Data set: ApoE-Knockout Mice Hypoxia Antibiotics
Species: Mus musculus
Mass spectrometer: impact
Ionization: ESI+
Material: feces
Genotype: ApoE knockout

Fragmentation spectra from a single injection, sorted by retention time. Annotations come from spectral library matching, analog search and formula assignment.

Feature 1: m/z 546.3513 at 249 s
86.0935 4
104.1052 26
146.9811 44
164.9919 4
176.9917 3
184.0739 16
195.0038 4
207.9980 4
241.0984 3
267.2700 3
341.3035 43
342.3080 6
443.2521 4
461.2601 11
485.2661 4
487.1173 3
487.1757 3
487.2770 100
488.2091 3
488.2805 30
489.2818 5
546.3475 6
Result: C26H54NO7P, [M+Na]+: LPC 18:0 or an isomer (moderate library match). Branching and the place of the chain on the backbone are not determined. Belongs to lysophosphatidylcholine.
Annotated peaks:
  546.3475 precursor
  487.2770 C23H45NaO7P+ loss of C3H9N
  443.2521 C21H41NaO6P+
  341.3035 C21H41O3+
  176.9917 C3H7NaO5P+
  146.9811 C2H5NaO4P+

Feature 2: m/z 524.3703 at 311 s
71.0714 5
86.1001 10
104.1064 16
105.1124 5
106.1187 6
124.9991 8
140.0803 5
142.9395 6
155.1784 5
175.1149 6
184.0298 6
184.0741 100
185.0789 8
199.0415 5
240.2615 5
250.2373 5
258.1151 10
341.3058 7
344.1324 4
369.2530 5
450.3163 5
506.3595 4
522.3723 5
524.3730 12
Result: lysophosphatidylcholine; LPC 18:0; C26H54NO7P; [M+H]+.
Annotated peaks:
  524.3730 precursor
  506.3595 C26H53NO6P+ loss of H2O
  341.3058 C21H41O3+
  184.0741 C5H15NO4P+
  155.1784 C11H23+
  124.9991 C2H6O4P+
  104.1064 C5H14NO+

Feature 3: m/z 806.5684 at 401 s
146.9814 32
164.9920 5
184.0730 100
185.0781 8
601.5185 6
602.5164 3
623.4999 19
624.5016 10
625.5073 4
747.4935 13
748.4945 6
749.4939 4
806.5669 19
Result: C46H81NO8P+; most likely C46H80NO8P as [M+H]+. No structure assigned. Class: Glycerophospholipids.
Annotated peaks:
  806.5669 precursor
  747.4935 C43H72O8P+ loss of C3H9N
  601.5185 C39H69O4+
  184.0730 C5H15NO4P+

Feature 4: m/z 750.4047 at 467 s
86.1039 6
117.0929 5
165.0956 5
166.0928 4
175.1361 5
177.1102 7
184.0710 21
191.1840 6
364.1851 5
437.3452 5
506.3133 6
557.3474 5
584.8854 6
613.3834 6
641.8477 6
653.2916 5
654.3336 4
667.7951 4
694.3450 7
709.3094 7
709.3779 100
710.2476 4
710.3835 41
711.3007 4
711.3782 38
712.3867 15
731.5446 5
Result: Unassigned.

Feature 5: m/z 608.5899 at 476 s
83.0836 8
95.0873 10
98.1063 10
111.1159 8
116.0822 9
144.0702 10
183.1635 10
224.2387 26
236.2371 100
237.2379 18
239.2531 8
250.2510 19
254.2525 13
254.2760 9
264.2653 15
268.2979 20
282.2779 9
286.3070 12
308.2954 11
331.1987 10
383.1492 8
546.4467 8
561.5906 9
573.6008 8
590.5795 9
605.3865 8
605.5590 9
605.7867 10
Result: Unassigned.
